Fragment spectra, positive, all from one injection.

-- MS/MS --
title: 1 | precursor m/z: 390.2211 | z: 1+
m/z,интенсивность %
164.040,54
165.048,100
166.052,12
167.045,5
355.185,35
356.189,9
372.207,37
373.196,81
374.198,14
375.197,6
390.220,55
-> The ion is C21H32N3O2S+. Observed at 4.9 min.
Peaks:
- 390.220: C21H32N3O2S+ precursor
- 373.196: C21H29N2O2S+ (NH3 lost)
- 355.185: C21H27N2OS+ (H2O + NH3 lost)
- 164.040: C8H8N2S+•

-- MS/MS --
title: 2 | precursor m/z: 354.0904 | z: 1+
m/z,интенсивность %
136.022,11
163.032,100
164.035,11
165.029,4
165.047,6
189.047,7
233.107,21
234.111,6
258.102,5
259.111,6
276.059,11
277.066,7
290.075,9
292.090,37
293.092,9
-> Ion formula probably C18H16N3O3S+. Observed at 4.4 min.
Peaks:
- 292.090: C17H14N3S+ (CH2O3 lost)
- 290.075: C17H12N3S+ (CH2O2 + H2O lost)
- 276.059: C16H10N3S+ (C2H6O3 lost)
- 258.102: C17H12N3+ (CH4O3S lost)
- 233.107: C16H13N2+
- 165.029: C7H5N2O3+
- 163.032: C8H7N2S+
- 136.022: C7H6NS+

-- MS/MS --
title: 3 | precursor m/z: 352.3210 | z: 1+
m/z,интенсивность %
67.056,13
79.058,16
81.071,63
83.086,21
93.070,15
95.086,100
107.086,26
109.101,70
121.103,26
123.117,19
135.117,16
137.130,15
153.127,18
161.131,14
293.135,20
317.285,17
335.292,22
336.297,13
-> The ion is C22H42NO2+. Observed at 7.6 min.
Peaks:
- 317.285: C22H37O+ (H2O + NH3 lost)
- 153.127: C10H17O+
- 135.117: C10H15+
- 123.117: C9H15+
- 109.101: C8H13+
- 107.086: C8H11+
- 95.086: C7H11+
- 93.070: C7H9+
- 83.086: C6H11+
- 81.071: C6H9+

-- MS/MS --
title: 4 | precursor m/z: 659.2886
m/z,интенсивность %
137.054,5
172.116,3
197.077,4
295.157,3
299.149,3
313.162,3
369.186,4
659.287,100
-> Not annotated. Observed at 8.2 min.

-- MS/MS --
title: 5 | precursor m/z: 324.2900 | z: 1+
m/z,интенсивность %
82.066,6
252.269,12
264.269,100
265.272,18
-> The ion is C20H38NO2+. Class: Sphingolipids. Observed at 7.0 min.
Peaks:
- 264.269: C18H34N+ (C2H4O2 lost)
- 252.269: C17H34N+ (C3H4O2 lost)
- 82.066: C5H8N+

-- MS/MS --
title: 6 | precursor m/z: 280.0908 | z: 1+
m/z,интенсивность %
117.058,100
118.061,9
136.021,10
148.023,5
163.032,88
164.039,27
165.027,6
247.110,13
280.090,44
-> Ion C16H14N3S+, likely [M+H]+ of C16H13N3S; structure open. Class: Thioethers. Observed at 4.2 min.
Peaks:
- 280.090: C16H14N3S+ precursor
- 247.110: C16H13N3+•
- 163.032: C8H7N2S+
- 136.021: C7H6NS+
- 117.058: C8H7N+•

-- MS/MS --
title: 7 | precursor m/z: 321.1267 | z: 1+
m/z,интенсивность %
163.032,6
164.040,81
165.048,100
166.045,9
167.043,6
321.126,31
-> Best formula C16H20N2O3S as [M+H]+; not identified further. Observed at 3.8 min.
Peaks:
- 321.126: C16H21N2O3S+ precursor
- 164.040: C8H8N2S+•
- 163.032: C8H7N2S+

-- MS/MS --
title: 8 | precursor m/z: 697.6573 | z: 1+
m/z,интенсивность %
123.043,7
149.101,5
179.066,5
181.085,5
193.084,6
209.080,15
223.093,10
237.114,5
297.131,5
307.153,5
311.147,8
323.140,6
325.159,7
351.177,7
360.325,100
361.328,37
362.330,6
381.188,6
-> The ion is C44H86N2NaO2+. Another ion of the same compound would help confirm this. Observed at 9.2 min.
Peaks:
- 360.325: C22H43NNaO+

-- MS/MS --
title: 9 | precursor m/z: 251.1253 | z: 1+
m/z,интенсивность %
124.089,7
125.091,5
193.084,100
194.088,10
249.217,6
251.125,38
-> The ion is C12H20NaO4+. Observed at 11.5 min.
Peaks:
- 251.125: C12H20NaO4+ precursor
- 193.084: C9H14NaO3+ (C3H6O lost)

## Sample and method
Sample origin: Ceratotherium simum simum
Mass spectrometer: maXis
Preparation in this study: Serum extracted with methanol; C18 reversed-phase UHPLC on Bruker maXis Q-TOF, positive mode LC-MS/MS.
This injection: extract: methanol; material: serum; treatment: digested
Data set: SD Zoo - Rhino serum - 2020
Keywords: Rhino, serum metabolome
MassIVE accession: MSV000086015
